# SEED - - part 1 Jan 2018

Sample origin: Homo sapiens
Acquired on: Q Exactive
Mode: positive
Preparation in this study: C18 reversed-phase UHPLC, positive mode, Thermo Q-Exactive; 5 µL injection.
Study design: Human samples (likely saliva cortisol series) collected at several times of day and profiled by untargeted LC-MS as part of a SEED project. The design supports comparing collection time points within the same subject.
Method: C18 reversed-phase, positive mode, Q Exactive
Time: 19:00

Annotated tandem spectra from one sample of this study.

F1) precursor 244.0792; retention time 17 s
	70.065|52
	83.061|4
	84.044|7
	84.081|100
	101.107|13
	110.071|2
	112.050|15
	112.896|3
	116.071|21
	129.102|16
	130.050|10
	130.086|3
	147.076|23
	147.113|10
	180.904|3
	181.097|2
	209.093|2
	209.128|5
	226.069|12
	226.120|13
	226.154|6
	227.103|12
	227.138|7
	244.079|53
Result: Assigned ions: 226.069 C8H13NNaO5+, 130.050 C5H8NO3+, 116.071 C5H10NO2+, 84.081 C5H10N+, 84.044 C4H6NO+, 70.065 C4H8N+. C8H15NNaO6+; most likely C8H15NO6 as [M+Na]+. No structure assigned.

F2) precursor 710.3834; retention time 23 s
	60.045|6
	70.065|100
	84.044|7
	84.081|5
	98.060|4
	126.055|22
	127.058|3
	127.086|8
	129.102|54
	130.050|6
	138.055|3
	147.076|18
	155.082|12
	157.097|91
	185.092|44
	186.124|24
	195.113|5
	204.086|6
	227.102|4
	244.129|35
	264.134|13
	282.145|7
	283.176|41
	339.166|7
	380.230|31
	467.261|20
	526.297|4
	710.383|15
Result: Assigned ions: 157.097 C7H13N2O2+, 129.102 C6H13N2O+, 70.065 C4H8N+. C31H52N9O10+; most likely C31H51N9O10 as [M+H]+. No structure assigned. Class: Polypeptides.
Candidates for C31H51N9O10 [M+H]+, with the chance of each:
  13% NCCCCC(NC(=O)CNC(=O)C1CCCN1C(=O)C1CCCN1C(=O)C(N)CO)C(=O)N1CCCC1C(=O)NC(CCC(N)=O)C(=O)O (in silico)
  87% something else

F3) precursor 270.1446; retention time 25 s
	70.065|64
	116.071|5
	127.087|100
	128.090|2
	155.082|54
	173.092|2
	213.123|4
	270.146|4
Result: Peaks explained: 127.087 C6H11N2O+, 70.065 C4H8N+. The ion is C12H20N3O4+. Class: Polypeptides.

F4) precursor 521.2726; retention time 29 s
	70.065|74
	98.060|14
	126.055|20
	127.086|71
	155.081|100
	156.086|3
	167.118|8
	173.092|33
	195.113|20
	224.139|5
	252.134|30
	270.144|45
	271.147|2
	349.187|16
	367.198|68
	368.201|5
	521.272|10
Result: C24H37N6O7+; most likely C24H36N6O7 as [M+H]+. No structure assigned. Class: Polypeptides.
Candidates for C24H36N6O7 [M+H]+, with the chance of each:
  19% NCC(=O)N1CCCC1C(=O)N1CCCC1C(=O)N1CCCC1C(=O)N1CCCC1C(=O)NCC(=O)O (in silico)
  11% O=C(NCC(=O)N1CCCC1C(=O)N1CCCC1C(=O)NCC(=O)N1CCCC1C(=O)O)C1CCCN1
  70% something else

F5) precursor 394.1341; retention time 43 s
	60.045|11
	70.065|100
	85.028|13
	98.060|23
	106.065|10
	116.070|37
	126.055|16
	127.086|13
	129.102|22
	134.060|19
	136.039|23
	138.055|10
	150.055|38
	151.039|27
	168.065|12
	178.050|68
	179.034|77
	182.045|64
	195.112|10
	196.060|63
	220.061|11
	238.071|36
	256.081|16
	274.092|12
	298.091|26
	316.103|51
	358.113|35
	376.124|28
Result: Assigned ions: 179.034 C9H7O4+, 70.065 C4H8N+. C15H24NO11+; most likely C15H23NO11 as [M+H]+. No structure assigned.
Candidates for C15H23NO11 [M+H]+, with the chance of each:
  24% CC(=O)NC1C(O)CC(O)(C(=O)O)OC1C(OC(C)=O)C(O)COC(C)=O
  7% CC(=O)NC1C(O)CC(O)(C(=O)O)OC1C(O)C(COC(C)=O)OC(C)=O
  4% CC(=O)NC(C(O)CC(=O)C(=O)O)C(O)C(OC(C)=O)C(O)COC(C)=O
  65% something else

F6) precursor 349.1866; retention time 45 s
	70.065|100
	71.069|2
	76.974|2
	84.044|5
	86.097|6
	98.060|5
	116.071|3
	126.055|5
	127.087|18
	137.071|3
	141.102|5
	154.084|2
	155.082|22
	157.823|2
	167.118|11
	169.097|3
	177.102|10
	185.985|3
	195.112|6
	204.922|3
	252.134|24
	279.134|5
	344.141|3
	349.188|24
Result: Main product ions: 252.134 C12H18N3O3+, 70.065 C4H8N+. C17H25N4O4+; most likely C17H24N4O4 as [M+H]+. No structure assigned.
Candidates, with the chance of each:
  14% O=C1NCC(=O)N2CCCC2C(=O)N2CCCC2C(=O)N2CCCC12 as [M+H]+ (in silico)
  4% O=C(O)C1CCCN1C(=O)CNC(=O)C1CCCN1C(=O)C1CCCN1 as [M+H-H2O]+ (in silico)
  82% something else

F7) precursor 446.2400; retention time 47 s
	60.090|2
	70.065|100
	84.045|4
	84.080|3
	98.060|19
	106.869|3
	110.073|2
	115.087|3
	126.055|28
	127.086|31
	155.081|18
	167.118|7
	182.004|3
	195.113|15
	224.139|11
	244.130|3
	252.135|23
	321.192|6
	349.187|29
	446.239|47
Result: Main product ions: 349.187 C17H25N4O4+, 127.086 C6H11N2O+, 70.065 C4H8N+. C22H32N5O5+; most likely C22H31N5O5 as [M+H]+. No structure assigned. Class: Carboxylic acids and derivatives.
Candidates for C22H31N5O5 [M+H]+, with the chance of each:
  20% O=C1NCC(=O)N2CCCC2C(=O)N2CCCC2C(=O)N2CCCC2C(=O)N2CCCC12 (in silico)
  80% something else

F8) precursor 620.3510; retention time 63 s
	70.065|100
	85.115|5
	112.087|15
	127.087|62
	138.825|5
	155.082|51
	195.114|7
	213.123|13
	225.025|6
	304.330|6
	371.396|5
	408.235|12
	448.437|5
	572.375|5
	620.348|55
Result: Assigned ions: 408.235 C18H30N7O4+, 213.123 C10H17N2O3+, 155.082 C7H11N2O2+, 127.087 C6H11N2O+, 112.087 C5H10N3+, 70.065 C4H8N+. C28H46N9O7+; most likely C28H45N9O7 as [M+H]+. No structure assigned. Class: Polypeptides.
Candidates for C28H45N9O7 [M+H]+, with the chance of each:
  36% NCC(=O)N1CCCC1C(=O)NC(CCCN=C(N)N)C(=O)N1CCCC1C(=O)N1CCCC1C(=O)N1CCCC1C(=O)O
  64% something else

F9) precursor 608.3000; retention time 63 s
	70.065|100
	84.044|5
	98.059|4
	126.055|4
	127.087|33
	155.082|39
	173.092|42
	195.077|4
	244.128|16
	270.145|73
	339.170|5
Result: Assigned ions: 270.145 C12H20N3O4+, 244.128 C10H18N3O4+, 173.092 C7H13N2O3+, 155.082 C7H11N2O2+, 127.087 C6H11N2O+, 70.065 C4H8N+. C27H42N7O9+; most likely C27H41N7O9 as [M+H]+. No structure assigned. Class: Polypeptides.

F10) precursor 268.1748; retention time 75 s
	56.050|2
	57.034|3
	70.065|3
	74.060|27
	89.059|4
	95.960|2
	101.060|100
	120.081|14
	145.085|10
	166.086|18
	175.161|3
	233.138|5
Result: Main product ions: 233.138 C11H21O5+, 166.086 C9H12NO2+, 145.085 C7H13O3+, 101.060 C5H9O2+, 89.059 C4H9O2+. The ion is C11H26NO6+.

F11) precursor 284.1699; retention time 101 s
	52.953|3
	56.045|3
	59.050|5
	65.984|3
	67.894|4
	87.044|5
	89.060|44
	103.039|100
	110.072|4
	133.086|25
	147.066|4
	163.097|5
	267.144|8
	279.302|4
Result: Fragment formulas: 133.086 C6H13O3+, 103.039 C4H7O3+, 89.060 C4H9O2+. C11H26NO7+; most likely C11H22O7 as [M+NH4]+. No structure assigned. Class: Carboxylic acids and derivatives.

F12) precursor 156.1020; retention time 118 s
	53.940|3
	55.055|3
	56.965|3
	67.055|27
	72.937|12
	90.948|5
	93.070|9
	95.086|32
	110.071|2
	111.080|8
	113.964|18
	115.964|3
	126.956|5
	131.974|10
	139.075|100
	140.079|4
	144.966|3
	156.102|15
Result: Main product ions: 139.075 C8H11O2+, 95.086 C7H11+, 67.055 C5H7+. The ion is C8H14NO2+.

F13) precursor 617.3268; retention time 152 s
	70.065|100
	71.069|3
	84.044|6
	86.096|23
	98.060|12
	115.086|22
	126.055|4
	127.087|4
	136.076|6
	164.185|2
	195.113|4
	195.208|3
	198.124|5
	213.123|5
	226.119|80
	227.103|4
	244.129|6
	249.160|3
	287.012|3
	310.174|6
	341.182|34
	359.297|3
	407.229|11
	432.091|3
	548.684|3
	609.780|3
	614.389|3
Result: C30H45N6O8+; most likely C30H44N6O8 as [M+H]+. No structure assigned. Class: Polypeptides.

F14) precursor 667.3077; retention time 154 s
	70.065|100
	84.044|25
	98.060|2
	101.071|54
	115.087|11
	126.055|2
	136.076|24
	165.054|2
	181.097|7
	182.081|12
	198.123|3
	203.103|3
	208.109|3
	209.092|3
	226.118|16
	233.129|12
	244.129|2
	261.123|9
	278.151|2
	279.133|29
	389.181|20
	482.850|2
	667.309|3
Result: Fragments: 279.133 C14H19N2O4+, 101.071 C4H9N2O+, 84.044 C4H6NO+, 70.065 C4H8N+. C33H43N6O9+; most likely C33H42N6O9 as [M+H]+. No structure assigned. Class: Carboxylic acids and derivatives.
Candidates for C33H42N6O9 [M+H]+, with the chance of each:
  22% NC(=O)CCC(N)C(=O)N1CCCC1C(=O)NC(Cc1ccc(O)cc1)C(=O)N1CCCC1C(=O)NC(Cc1ccc(O)cc1)C(=O)O (in silico)
  78% something else

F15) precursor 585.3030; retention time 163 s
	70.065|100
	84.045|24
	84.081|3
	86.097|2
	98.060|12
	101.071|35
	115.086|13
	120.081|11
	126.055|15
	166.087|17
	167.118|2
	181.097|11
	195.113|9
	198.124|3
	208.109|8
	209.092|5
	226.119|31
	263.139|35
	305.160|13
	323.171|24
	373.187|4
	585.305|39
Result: Fragments: 263.139 C14H19N2O3+, 70.065 C4H8N+. C29H41N6O7+; most likely C29H40N6O7 as [M+H]+. No structure assigned. Class: Polypeptides.
Candidates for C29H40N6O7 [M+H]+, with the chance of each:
  22% NC(=O)CCC(NC(=O)C1CCCN1C(=O)C1CCCN1)C(=O)N1CCCC1C(=O)NC(Cc1ccccc1)C(=O)O (in silico)
  78% something else

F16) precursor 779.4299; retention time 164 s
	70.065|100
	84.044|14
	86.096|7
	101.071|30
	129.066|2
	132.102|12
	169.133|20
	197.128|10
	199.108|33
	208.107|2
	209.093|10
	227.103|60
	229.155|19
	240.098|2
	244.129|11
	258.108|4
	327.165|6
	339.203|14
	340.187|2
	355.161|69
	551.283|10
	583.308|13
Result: Assigned ions: 227.103 C10H15N2O4+, 70.065 C4H8N+. C36H59N8O11+; most likely C36H58N8O11 as [M+H]+. No structure assigned.

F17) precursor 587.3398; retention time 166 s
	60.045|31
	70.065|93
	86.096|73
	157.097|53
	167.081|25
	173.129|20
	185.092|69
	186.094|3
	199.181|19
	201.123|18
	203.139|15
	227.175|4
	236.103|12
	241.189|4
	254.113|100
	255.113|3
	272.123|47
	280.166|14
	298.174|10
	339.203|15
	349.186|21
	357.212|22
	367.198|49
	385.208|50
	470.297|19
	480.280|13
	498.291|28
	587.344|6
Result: Fragments: 254.113 C11H16N3O4+, 70.065 C4H8N+. C26H47N6O9+; most likely C26H46N6O9 as [M+H]+. No structure assigned. Class: Polypeptides.

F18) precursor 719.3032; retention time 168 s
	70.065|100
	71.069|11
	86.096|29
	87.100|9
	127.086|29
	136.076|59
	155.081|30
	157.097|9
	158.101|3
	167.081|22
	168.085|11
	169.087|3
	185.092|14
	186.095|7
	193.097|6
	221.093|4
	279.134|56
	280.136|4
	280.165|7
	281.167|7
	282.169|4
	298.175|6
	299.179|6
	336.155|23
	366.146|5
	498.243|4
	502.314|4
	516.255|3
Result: C36H43N6O10+; most likely C36H42N6O10 as [M+H]+. No structure assigned. Class: Polypeptides.
Candidates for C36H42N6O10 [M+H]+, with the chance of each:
  21% NC(Cc1ccc(O)cc1)C(=O)NCC(=O)NC(Cc1ccc(O)cc1)C(=O)NCC(=O)N1CCCC1C(=O)NC(Cc1ccc(O)cc1)C(=O)O (in silico)
  79% something else

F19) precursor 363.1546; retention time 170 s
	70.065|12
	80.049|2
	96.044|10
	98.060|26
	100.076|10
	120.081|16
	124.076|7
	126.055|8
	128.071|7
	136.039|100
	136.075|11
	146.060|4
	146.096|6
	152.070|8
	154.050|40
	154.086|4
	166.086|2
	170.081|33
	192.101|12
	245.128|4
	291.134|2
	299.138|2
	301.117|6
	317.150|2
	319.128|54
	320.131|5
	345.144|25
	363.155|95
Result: Peaks explained: 319.128 C16H19N2O5+, 170.081 C8H12NO3+, 154.050 C7H8NO3+, 136.039 C7H6NO2+. Ion formula probably C18H23N2O6+.

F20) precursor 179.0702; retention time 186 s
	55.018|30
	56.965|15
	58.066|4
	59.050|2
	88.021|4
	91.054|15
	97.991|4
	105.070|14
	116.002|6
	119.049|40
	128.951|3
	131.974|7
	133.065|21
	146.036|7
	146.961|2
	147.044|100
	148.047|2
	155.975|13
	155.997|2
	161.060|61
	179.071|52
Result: Neutral losses: H2O (water) to 161.060, CH4O (methanol) to 147.044. Diagnostic: 147.044 coumaroyl acylium. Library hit: Coniferyl aldehyde; C10H10O3; [M+H]+; COc1cc(C=CC=O)ccc1O. Regioisomers cannot be ruled out by MS2. Belongs to Phenols.

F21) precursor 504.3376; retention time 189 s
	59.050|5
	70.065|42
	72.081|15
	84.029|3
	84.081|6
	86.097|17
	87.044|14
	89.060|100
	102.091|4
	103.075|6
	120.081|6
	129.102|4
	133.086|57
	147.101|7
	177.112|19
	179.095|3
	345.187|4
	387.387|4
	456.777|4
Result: Fragments: 133.086 C6H13O3+, 89.060 C4H9O2+. The ion is C22H50NO11+. Class: Organooxygen compounds.

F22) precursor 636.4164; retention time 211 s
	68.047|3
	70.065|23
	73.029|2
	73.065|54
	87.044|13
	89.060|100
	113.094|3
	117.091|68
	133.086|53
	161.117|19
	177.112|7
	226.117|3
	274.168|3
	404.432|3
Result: Assigned ions: 117.091 C6H13O2+, 89.060 C4H9O2+, 73.065 C4H9O+. The ion is C28H62NO14+. Class: Organooxygen compounds.
